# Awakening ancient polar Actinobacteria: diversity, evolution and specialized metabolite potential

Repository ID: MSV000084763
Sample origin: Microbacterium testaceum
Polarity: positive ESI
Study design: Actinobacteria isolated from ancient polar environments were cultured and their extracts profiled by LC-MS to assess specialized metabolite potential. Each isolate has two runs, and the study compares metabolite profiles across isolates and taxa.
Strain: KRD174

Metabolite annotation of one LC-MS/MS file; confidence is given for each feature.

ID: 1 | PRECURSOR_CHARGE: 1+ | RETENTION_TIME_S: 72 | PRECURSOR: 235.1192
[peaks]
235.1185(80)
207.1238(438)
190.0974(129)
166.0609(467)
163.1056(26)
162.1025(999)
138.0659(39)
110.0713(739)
C11H14N4O2, [M+H]+: Cyclo(his-pro) or an isomer (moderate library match). O=C1NC(Cc2cnc[nH]2)C(=O)N2CCCC12. Belongs to Organic acids and derivatives / Carboxylic acids and derivatives.
Fragment ions: 110.0713 C5H8N3+; 138.0659 C6H8N3O+; 162.1025 C9H12N3+; 166.0609 C7H8N3O2+; 190.0974 C10H12N3O+; 207.1238 C10H15N4O+; 235.1185 precursor

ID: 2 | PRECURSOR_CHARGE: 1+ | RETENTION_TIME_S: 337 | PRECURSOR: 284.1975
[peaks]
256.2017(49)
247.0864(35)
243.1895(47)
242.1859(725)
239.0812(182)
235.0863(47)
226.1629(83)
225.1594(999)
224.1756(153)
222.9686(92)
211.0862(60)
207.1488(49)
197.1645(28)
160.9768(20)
The ion is C14H26N3O3+.
Possible structures for C14H25N3O3 [M+H]+ (probability): CC(=O)NCCCCC1NC(=O)C(CC(C)C)NC1=O (in silico) (0.13); not listed (0.87)
Fragment ions: 207.1488 C12H19N2O+; 224.1756 C12H22N3O+; 225.1594 C12H21N2O2+; 242.1859 C12H24N3O2+; 256.2017 C13H26N3O2+

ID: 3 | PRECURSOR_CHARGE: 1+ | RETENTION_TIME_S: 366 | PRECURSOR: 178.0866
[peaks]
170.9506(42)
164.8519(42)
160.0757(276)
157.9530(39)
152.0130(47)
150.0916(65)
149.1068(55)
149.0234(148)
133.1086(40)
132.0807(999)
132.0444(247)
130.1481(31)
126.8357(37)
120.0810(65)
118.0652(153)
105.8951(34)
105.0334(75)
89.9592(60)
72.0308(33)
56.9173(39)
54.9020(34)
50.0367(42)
The ion is C10H12NO2+.
Fragment ions: 105.0334 C7H5O+; 118.0652 C8H8N+; 120.0810 C8H10N+; 132.0444 C8H6NO+; 132.0807 C9H10N+; 150.0916 C9H12NO+; 160.0757 C10H10NO+

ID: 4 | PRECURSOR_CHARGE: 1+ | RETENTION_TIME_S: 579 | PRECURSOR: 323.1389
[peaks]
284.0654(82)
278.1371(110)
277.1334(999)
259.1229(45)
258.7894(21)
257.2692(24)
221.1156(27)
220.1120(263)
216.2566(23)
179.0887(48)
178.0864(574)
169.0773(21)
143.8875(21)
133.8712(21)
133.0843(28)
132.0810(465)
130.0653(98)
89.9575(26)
Ion C19H19N2O3+, likely [M+H]+ of C19H18N2O3; structure open. Likely class: Carboxylic acids and derivatives.
Fragment ions: 130.0653 C9H8N+; 132.0810 C9H10N+; 178.0864 C10H12NO2+; 220.1120 C16H14N+; 259.1229 C18H15N2+; 277.1334 C18H17N2O+

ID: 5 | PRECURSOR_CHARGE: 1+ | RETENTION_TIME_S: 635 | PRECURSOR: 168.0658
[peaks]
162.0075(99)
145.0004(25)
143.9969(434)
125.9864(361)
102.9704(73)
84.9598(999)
Unknown.

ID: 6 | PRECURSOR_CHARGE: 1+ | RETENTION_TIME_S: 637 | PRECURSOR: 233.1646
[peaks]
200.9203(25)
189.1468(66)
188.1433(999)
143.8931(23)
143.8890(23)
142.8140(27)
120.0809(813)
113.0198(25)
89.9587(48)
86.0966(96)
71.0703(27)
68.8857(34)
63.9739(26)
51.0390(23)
The ion is C14H21N2O+. Likely class: Carboxylic acids and derivatives.
Fragment ions: 86.0966 C5H12N+; 120.0809 C8H10N+; 188.1433 C13H18N+

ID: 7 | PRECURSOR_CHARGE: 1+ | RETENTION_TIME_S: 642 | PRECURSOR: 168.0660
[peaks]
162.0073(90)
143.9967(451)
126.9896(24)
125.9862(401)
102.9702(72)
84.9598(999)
Unknown.

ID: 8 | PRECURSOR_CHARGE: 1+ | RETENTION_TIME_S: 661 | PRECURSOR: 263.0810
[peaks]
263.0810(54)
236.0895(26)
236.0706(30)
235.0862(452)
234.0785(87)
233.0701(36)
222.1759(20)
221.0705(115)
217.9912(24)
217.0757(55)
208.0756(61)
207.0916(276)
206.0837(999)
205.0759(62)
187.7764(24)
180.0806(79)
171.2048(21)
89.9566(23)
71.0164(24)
Ion C16H11N2O2+, likely [M+H]+ of C16H10N2O2; structure open.
Possible structures for C16H10N2O2 [M+H]+ (probability): Styelsamine C, O=Cc1cc(O)c2nccc3c2c1Nc1ccccc1-3 (0.35); 3,8-dihydroindolo[7,6-g]indole-1,6-dicarbaldehyde, O=Cc1c[nH]c2c1ccc1c2ccc2c(C=O)c[nH]c21 (0.07); 2,3-bis(furan-2-yl)quinoxaline, c1coc(-c2nc3ccccc3nc2-c2ccco2)c1 (0.06); not listed (0.52)
Fragment ions: 180.0806 C13H10N+; 205.0759 C14H9N2+; 206.0837 C14H10N2+•; 207.0916 C14H11N2+; 208.0756 C14H10NO+; 217.0757 C15H9N2+; 221.0705 C14H9N2O+; 235.0862 C15H11N2O+; 263.0810 precursor

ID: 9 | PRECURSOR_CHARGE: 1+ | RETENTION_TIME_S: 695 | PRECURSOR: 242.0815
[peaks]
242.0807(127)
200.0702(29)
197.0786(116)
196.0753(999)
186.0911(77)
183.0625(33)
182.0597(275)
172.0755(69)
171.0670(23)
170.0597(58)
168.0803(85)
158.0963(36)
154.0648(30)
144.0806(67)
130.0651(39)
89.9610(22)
Level 4: C14H11NO3 | [M+H]+.
Fragment ions: 144.0806 C10H10N+; 168.0803 C12H10N+; 170.0597 C11H8NO+; 172.0755 C11H10NO+; 182.0597 C12H8NO+; 186.0911 C12H12NO+; 196.0753 C13H10NO+; 242.0807 precursor

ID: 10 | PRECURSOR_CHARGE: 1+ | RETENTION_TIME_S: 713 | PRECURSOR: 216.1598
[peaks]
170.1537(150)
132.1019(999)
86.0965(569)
Ion C11H22NO3+, likely [M+H]+ of C11H21NO3; structure open. Likely class: Carboxylic acids and derivatives.
Possible structures for C11H21NO3 [M+H]+ (probability): 4-methyl-2-(3-methylbutanoylamino)pentanoic acid, CC(C)CC(=O)NC(CC(C)C)C(=O)O (in silico) (0.05); 4-methyl-2-(2-methylbutanoylamino)pentanoic acid, CCC(C)C(=O)NC(CC(C)C)C(=O)O (0.05); not listed (0.90)
Fragment ions: 86.0965 C5H12N+; 132.1019 C6H14NO2+; 170.1537 C10H20NO+

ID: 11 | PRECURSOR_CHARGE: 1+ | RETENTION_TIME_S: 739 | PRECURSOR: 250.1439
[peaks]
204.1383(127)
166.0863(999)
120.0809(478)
The ion is C14H20NO3+. Likely class: Carboxylic acids and derivatives.
Fragment ions: 120.0809 C8H10N+; 166.0863 C9H12NO2+; 204.1383 C13H18NO+

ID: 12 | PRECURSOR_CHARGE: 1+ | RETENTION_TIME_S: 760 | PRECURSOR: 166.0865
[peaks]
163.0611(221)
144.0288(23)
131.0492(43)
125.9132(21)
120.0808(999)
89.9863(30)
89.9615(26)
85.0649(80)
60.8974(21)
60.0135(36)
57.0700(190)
Ion C9H12NO2+, likely [M+H]+ of C9H11NO2; structure open.
Possible structures for C9H11NO2 [M+H]+ (probability): Phenylalanine, NC(Cc1ccccc1)C(=O)O (0.39); not listed (0.61)
Fragment ions: 57.0700 C4H9+; 85.0649 C5H9O+; 120.0808 C8H10N+; 131.0492 C9H7O+

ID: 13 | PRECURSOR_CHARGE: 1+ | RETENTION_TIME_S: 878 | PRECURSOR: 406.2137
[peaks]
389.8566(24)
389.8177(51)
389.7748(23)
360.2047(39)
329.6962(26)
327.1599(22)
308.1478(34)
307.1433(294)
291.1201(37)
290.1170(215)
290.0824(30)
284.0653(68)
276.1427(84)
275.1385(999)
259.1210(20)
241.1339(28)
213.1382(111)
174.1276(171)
Ion C24H28N3O3+, likely [M+H]+ of C24H27N3O3; structure open.
Possible structures for C24H27N3O3 [M+H]+ (probability): CC(C)C(NC(=O)C1Cc2c([nH]c3ccccc23)C(Cc2ccccc2)N1)C(=O)O (in silico) (0.16); CC(C)C1NC(C(=O)NC(Cc2ccccc2)C(=O)O)Cc2c1[nH]c1ccccc21 (in silico) (0.03); not listed (0.81)
Fragment ions: 174.1276 C12H16N+; 213.1382 C14H17N2+; 275.1385 C15H19N2O3+; 290.1170 C19H16NO2+

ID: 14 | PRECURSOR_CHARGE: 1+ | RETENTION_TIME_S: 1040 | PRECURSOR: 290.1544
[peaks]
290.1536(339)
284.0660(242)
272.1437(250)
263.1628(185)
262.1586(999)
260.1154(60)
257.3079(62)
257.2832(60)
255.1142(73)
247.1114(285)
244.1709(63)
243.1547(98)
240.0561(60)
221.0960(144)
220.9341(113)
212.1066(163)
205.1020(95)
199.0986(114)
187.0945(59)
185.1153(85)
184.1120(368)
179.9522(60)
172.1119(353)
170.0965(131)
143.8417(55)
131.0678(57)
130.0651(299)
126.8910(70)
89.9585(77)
Ion C20H20NO+; neutral C20H19NO, RDBE 12; structure open.
Fragment ions: 130.0651 C9H8N+; 170.0965 C12H12N+; 172.1119 C12H14N+; 184.1120 C13H14N+; 199.0986 C13H13NO+•; 205.1020 C16H13+; 212.1066 C14H14NO+; 221.0960 C16H13O+; 247.1114 C18H15O+; 262.1586 C19H20N+; 272.1437 C20H18N+; 290.1536 precursor

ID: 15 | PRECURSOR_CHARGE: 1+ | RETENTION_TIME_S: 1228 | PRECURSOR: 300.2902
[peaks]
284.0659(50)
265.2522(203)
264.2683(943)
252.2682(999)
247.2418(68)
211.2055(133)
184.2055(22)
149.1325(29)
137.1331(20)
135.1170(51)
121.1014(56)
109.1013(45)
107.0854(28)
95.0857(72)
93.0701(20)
Ion C18H38NO2+, likely [M+H]+ of C18H37NO2; structure open.
Fragment ions: 95.0857 C7H11+; 109.1013 C8H13+; 121.1014 C9H13+; 135.1170 C10H15+; 211.2055 C14H27O+; 247.2418 C18H31+; 252.2682 C17H34N+; 264.2683 C18H34N+; 265.2522 C18H33O+

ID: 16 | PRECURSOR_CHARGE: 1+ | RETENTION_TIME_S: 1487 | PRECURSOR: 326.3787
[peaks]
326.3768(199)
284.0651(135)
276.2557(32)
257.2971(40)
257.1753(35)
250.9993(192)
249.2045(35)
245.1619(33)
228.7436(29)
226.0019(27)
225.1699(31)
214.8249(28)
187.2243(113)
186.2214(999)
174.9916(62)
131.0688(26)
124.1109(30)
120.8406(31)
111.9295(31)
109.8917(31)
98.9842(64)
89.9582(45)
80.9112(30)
The ion is C22H48N+. Likely class: Organonitrogen compounds.
Fragment ions: 186.2214 C12H28N+; 326.3768 precursor

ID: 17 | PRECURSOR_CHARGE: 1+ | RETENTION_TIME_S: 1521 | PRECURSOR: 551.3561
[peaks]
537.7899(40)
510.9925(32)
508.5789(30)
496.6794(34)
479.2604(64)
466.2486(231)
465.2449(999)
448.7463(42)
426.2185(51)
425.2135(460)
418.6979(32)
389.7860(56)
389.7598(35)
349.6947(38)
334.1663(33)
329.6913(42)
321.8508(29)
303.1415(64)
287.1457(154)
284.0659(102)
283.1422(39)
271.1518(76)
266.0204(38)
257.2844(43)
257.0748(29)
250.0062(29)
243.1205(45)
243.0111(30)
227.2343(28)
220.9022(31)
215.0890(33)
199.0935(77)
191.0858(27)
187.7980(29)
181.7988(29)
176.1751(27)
Ion C29H52NaO8+, likely [M+Na]+ of C29H52O8; structure open. Likely class: Benzene and substituted derivatives.
Possible structures for C29H52O8 [M+Na]+ (probability): CCCCCCC(C)(C)c1ccc(OCCOCCOCCOCCOCCOCCOCCO)cc1 (0.30); CCC(C)(C)CC(C)(C)c1ccc(OCCOCCOCCOCCOCCOCCOCCO)cc1 (in silico) (0.06); not listed (0.64)
Fragment ions: 199.0935 C8H16NaO4+; 243.1205 C10H20NaO5+; 257.2844 C17H37O+; 271.1518 C12H24NaO5+; 303.1415 C12H24NaO7+; 465.2449 C23H38NaO8+
